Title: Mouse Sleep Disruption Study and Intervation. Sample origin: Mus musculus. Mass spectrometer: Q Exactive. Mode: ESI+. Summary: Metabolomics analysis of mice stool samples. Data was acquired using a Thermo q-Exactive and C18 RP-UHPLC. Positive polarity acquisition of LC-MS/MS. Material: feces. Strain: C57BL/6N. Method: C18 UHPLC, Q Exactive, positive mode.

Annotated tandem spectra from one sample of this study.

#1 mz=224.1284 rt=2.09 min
224.128   100 C12H18NO3+ (precursor), 207.115   16, 200.972   12, 177.957   9, 165.055   40 C9H9O3+ (loss of C3H9N), 159.969   11, 155.975   13, 141.959   18, 121.065   24 C8H9O+, 113.964   18, 93.070   34 C7H9+, 79.054   13 C6H7+, 60.081   7 C3H10N+, 58.066   12 C3H8N+
Interpretation: Composition C12H18NO3+; not identified further. Confidence 1.00.

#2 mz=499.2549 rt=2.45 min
324.228   10 C17H30N3O3+, 311.138   28 C18H19N2O3+, 284.147   10, 283.143   60 C17H19N2O2+, 189.123   25 C8H17N2O3+, 177.054   20 C10H9O3+, 156.077   19 C6H10N3O2+, 136.076   75 C8H10NO+, 120.081   54 C8H10N+, 116.071   13 C5H10NO2+, 110.071   18 C5H8N3+, 86.096   100 C5H12N+, 72.081   27 C4H10N+, 70.065   29 C4H8N+
Interpretation: Ion C26H35N4O6+, likely [M+H]+ of C26H34N4O6; structure open. Likely class: Polypeptides. Confidence 0.99.
Possible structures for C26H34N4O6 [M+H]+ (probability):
CCC(C)C(NC(=O)C(Cc1ccccc1)NC(=O)C(N)Cc1ccc(O)cc1)C(=O)NCC(=O)O (in silico): 15%
something else: 85%

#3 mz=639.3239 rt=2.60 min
323.159   25 C16H23N2O5+, 313.175   30 C15H25N2O5+, 295.165   40 C15H23N2O4+, 293.149   24 C15H21N2O4+, 279.134   18 C14H19N2O4+, 265.154   31 C14H21N2O3+, 263.139   79 C14H19N2O3+, 251.138   29 C13H19N2O3+, 236.113   31 C9H18NO6+, 187.144   18 C9H19N2O2+, 120.081   61 C8H10N+, 116.071   100 C5H10NO2+, 86.096   44 C5H12N+, 70.065   28 C4H8N+
Interpretation: Ion C30H47N4O11+, likely [M+H]+ of C30H46N4O11; structure open. Confidence 0.95.
Possible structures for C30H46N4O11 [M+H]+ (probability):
CC(C)CC(NC(=O)C(NCC(=O)C(O)C(O)C(O)CO)C(C)O)C(=O)NC(Cc1ccccc1)C(=O)N1CCCC1C(=O)O (in silico): 7%
CCC(C)C(NC(=O)C(NCC(=O)C(O)C(O)C(O)CO)C(C)O)C(=O)NC(Cc1ccccc1)C(=O)N1CCCC1C(=O)O (in silico): 7%
something else: 86%

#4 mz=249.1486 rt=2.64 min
249.148   100 C15H21O3+ (precursor), 231.138   13 C15H19O2+ (loss of H2O), 213.149   3, 185.132   4 C14H17+ (loss of CH2O2 + H2O), 178.095   4, 177.091   33 C11H13O2+ (loss of C4H8O), 153.128   4 C10H17O+ (loss of C5H4O2), 151.112   4 C10H15O+ (loss of C5H6O2), 133.101   5 C10H13+, 131.085   6 C10H11+, 119.085   3 C9H11+, 109.101   4 C8H13+, 107.085   4 C8H11+, 81.070   3 C6H9+
Interpretation: Composition C15H21O3+; not identified further. Confidence 1.00.

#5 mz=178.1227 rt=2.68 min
178.123   100 C11H16NO+ (precursor), 161.060   2, 155.975   1, 147.045   2, 146.961   1, 145.028   1, 133.101   1, 131.069   4, 128.951   2, 120.052   4, 119.049   45 C8H7O+ (loss of C3H9N), 91.054   11 C7H7+ (loss of C4H9NO), 59.073   2, 58.066   21 C3H8N+
Interpretation: Composition C11H16NO+; not identified further. Confidence 1.00.
Possible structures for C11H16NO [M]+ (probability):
(3-formylphenyl)methyl-trimethylazanium, C[N+](C)(C)Cc1cccc(C=O)c1: 34%
(2-formylphenyl)methyl-trimethylazanium, C[N+](C)(C)Cc1ccccc1C=O: 27%
trimethyl(phenacyl)azanium, C[N+](C)(C)CC(=O)c1ccccc1: 16%
(4-formylphenyl)methyl-trimethylazanium, C[N+](C)(C)Cc1ccc(C=O)cc1: 4%
something else: 19%

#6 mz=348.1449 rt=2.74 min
305.206   6, 304.201   10, 295.096   10 C18H15O4+ (loss of 2 H2O + NH3), 286.116   19, 285.111   100 C17H17O4+ (loss of CH5NO2), 267.101   36 C17H15O3+ (loss of CH7NO3), 226.094   12, 225.091   73 C15H13O2+, 189.055   13 C11H9O3+, 120.081   8, 116.070   8, 107.049   72 C7H7O+, 86.096   10, 70.066   16
Interpretation: Ion C18H22NO6+, likely [M+NH4]+ of C18H18O6; structure open. Confidence 0.98.

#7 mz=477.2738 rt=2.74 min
264.142   21, 263.139   67 C14H19N2O3+, 216.142   11, 215.139   65 C10H19N2O3+, 188.148   6, 187.144   99 C9H19N2O2+, 121.084   10, 120.081   94 C8H10N+, 116.071   100 C5H10NO2+, 86.097   53 C5H12N+, 84.081   18 C5H10N+, 84.045   5 C4H6NO+, 72.081   23 C4H10N+, 70.065   47 C4H8N+
Interpretation: Ion C24H37N4O6+, likely [M+H]+ of C24H36N4O6; structure open. Confidence 0.98.
Possible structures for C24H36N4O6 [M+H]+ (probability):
CCC(C)C(NC(=O)C(N)C(C)O)C(=O)NC(Cc1ccccc1)C(=O)N1CCCC1C(=O)O (in silico): 19%
CC(C)CC(NC(=O)C(N)C(C)O)C(=O)NC(Cc1ccccc1)C(=O)N1CCCC1C(=O)O (in silico): 3%
something else: 78%

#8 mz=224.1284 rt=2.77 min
224.128   100 C12H18NO3+ (precursor), 200.972   14, 189.091   12 C12H13O2+ (loss of H2O + NH3), 177.956   11, 165.055   42 C9H9O3+ (loss of C3H9N), 159.969   12, 155.975   13, 141.959   18, 121.065   22 C8H9O+, 113.964   20, 95.085   8 C7H11+, 93.070   33 C7H9+, 79.054   11 C6H7+, 58.066   14 C3H8N+
Interpretation: Composition C12H18NO3+; not identified further. Confidence 1.00.

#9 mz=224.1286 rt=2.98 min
224.128   100 C12H18NO3+ (precursor), 200.973   13, 177.956   9, 165.055   46 C9H9O3+ (loss of C3H9N), 159.969   17, 156.982   6, 155.975   14, 141.959   19, 121.065   22 C8H9O+, 113.963   18, 93.070   32 C7H9+, 79.054   11 C6H7+, 60.081   8 C3H10N+, 58.066   9 C3H8N+
Interpretation: Composition C12H18NO3+; not identified further. Confidence 1.00.

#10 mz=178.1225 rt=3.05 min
178.123   100 C11H16NO+ (precursor), 145.028   1, 133.101   1, 128.951   1, 120.052   4, 119.049   47 C8H7O+ (loss of C3H9N), 91.054   11 C7H7+ (loss of C4H9NO), 59.073   2, 58.066   19 C3H8N+
Interpretation: Composition C11H16NO+; not identified further. Confidence 1.00.
Possible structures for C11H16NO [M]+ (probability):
(3-formylphenyl)methyl-trimethylazanium, C[N+](C)(C)Cc1cccc(C=O)c1: 34%
(2-formylphenyl)methyl-trimethylazanium, C[N+](C)(C)Cc1ccccc1C=O: 27%
trimethyl(phenacyl)azanium, C[N+](C)(C)CC(=O)c1ccccc1: 16%
(4-formylphenyl)methyl-trimethylazanium, C[N+](C)(C)Cc1ccc(C=O)cc1: 4%
something else: 19%

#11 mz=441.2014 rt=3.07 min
266.158   5, 265.154   29 C14H21N2O3+ (piece *NCCCCNC(=O)C=Cc1ccc(O)c(OC)c1), 248.128   4 C14H18NO3+ (piece *CCCCNC(=O)C=Cc1ccc(O)c(OC)c1), 178.058   10, 177.055   100 C10H9O3+ feruloyl acylium, 145.028   22 C9H5O2+, 89.107   2, 72.081   3
Interpretation: Putatively Diferuloyl putrescine (C24H28N2O6, [M+H]+): COc1cc(C=CC(=O)NCCCCNC(=O)C=Cc2ccc(O)c(OC)c2)ccc1O

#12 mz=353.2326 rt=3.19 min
353.233   97 C20H33O5+ (precursor), 335.221   82 C20H31O4+ (loss of H2O), 317.210   52 C20H29O3+ (loss of 2 H2O), 177.091   47 C11H13O2+, 177.054   51 C10H9O3+, 147.117   45 C11H15+, 123.117   82 C9H15+, 121.101   45 C9H13+, 109.101   58 C8H13+, 107.086   77 C8H11+, 99.044   50 C5H7O2+, 95.085   84 C7H11+, 93.070   45 C7H9+, 81.070   100 C6H9+
Interpretation: The ion is best explained as C20H33O5+.

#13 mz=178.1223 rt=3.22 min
178.123   100 C11H16NO+ (precursor), 155.975   1, 151.112   1, 145.028   1, 128.951   1, 120.053   4, 119.049   44 C8H7O+ (loss of C3H9N), 91.054   10 C7H7+ (loss of C4H9NO), 88.021   1, 59.073   2, 58.066   20 C3H8N+
Interpretation: Composition C11H16NO+; not identified further. Confidence 1.00.
Possible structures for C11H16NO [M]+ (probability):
(3-formylphenyl)methyl-trimethylazanium, C[N+](C)(C)Cc1cccc(C=O)c1: 34%
(2-formylphenyl)methyl-trimethylazanium, C[N+](C)(C)Cc1ccccc1C=O: 27%
trimethyl(phenacyl)azanium, C[N+](C)(C)CC(=O)c1ccccc1: 16%
(4-formylphenyl)methyl-trimethylazanium, C[N+](C)(C)Cc1ccc(C=O)cc1: 4%
something else: 19%

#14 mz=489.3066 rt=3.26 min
374.244   8 C21H32N3O3+, 262.163   12, 261.159   75 C15H21N2O2+, 234.168   12, 233.165   75 C14H21N2O+, 230.158   4, 229.155   31 C11H21N2O3+, 121.084   4, 120.081   50 C8H10N+, 116.071   45 C5H10NO2+, 87.100   5, 86.097   100 C5H12N+, 70.065   6 C4H8N+, 69.070   3
Interpretation: Ion C26H41N4O5+, likely [M+H]+ of C26H40N4O5; structure open. Confidence 0.99.
Possible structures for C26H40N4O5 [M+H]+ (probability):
CCC(C)C(N)C(=O)NC(Cc1ccccc1)C(=O)NC(C(=O)N1CCCC1C(=O)O)C(C)CC (in silico): 9%
CCC(C)C(N)C(=O)NC(Cc1ccccc1)C(=O)NC(CC(C)C)C(=O)N1CCCC1C(=O)O (in silico): 3%
CCC(C)C(NC(=O)C(Cc1ccccc1)NC(=O)C(N)CC(C)C)C(=O)N1CCCC1C(=O)O (in silico): 3%
something else: 85%

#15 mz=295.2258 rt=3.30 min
277.216   100 C18H29O2+ (loss of H2O), 151.112   59 C10H15O+, 135.116   53 C10H15+, 125.096   61 C8H13O+, 121.101   53 C9H13+, 107.085   53 C8H11+, 99.080   65 C6H11O+, 97.101   68 C7H13+, 95.086   56 C7H11+, 83.086   54 C6H11+, 81.070   87 C6H9+, 71.086   66 C5H11+, 69.070   49 C5H9+, 67.055   59 C5H7+
Interpretation: Composition C18H31O3+; not identified further. Confidence 1.00.

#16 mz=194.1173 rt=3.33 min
194.118   100 C11H16NO2+ (precursor), 177.055   18, 149.133   5, 145.028   10, 136.047   5, 135.117   32 C10H15+ (loss of CHNO2), 135.044   49 C8H7O2+ (loss of C3H9N), 133.101   6 C10H13+ (loss of CH3NO2), 125.060   8 C7H9O2+ (loss of C4H7N), 107.086   8 C8H11+ (loss of C3H5NO2), 93.070   18 C7H9+, 79.054   16 C6H7+, 58.066   16 C3H8N+, 57.070   5 C4H9+
Interpretation: Composition C11H16NO2+; not identified further. Confidence 1.00.
Possible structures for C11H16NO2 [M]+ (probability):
(4-carboxyphenyl)methyl-trimethylazanium, C[N+](C)(C)Cc1ccc(C(=O)O)cc1: 15%
something else: 85%

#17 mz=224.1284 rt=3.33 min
224.128   100 C12H18NO3+ (precursor), 200.972   14, 177.957   10, 165.055   47 C9H9O3+ (loss of C3H9N), 159.969   17, 156.982   6, 155.975   15, 141.958   20, 121.065   19 C8H9O+, 113.964   24, 93.070   31 C7H9+, 79.055   12 C6H7+, 60.081   11 C3H10N+, 58.066   14 C3H8N+
Interpretation: Composition C12H18NO3+; not identified further. Confidence 1.00.

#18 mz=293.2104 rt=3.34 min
293.210   72 C18H29O3+ (precursor), 275.200   90 C18H27O2+ (loss of H2O), 274.217   35, 168.102   45, 163.112   36 C11H15O+, 151.112   100 C10H15O+, 133.101   42 C10H13+, 121.101   31 C9H13+, 109.101   47 C8H13+, 107.086   41 C8H11+, 95.085   61 C7H11+, 95.049   48 C6H7O+, 81.070   52 C6H9+, 69.070   36 C5H9+
Interpretation: Composition C18H29O3+; not identified further. Confidence 1.00.

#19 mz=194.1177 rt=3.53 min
194.118   100 C11H16NO2+ (precursor), 177.055   15, 161.060   3, 145.029   8, 136.047   4, 135.117   3 C10H15+ (loss of CHNO2), 135.044   47 C8H7O2+ (loss of C3H9N), 107.049   3 C7H7O+ (loss of C4H9NO), 105.070   2 C8H9+ (loss of C3H7NO2), 93.070   3 C7H9+, 89.060   4, 81.070   2 C6H9+, 59.050   2 C3H7O+, 58.066   15 C3H8N+
Interpretation: Composition C11H16NO2+; not identified further. Confidence 1.00.
Possible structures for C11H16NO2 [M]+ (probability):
(4-carboxyphenyl)methyl-trimethylazanium, C[N+](C)(C)Cc1ccc(C(=O)O)cc1: 15%
something else: 85%

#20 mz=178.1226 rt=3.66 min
178.123   100 C11H16NO+ (precursor), 147.044   1, 145.028   2, 128.951   1, 120.052   4, 119.049   44 C8H7O+ (loss of C3H9N), 91.054   10 C7H7+ (loss of C4H9NO), 88.022   1, 59.073   2, 58.066   18 C3H8N+
Interpretation: Composition C11H16NO+; not identified further. Confidence 1.00.
Possible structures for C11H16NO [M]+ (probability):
(3-formylphenyl)methyl-trimethylazanium, C[N+](C)(C)Cc1cccc(C=O)c1: 34%
(2-formylphenyl)methyl-trimethylazanium, C[N+](C)(C)Cc1ccccc1C=O: 27%
trimethyl(phenacyl)azanium, C[N+](C)(C)CC(=O)c1ccccc1: 16%
(4-formylphenyl)methyl-trimethylazanium, C[N+](C)(C)Cc1ccc(C=O)cc1: 4%
something else: 19%
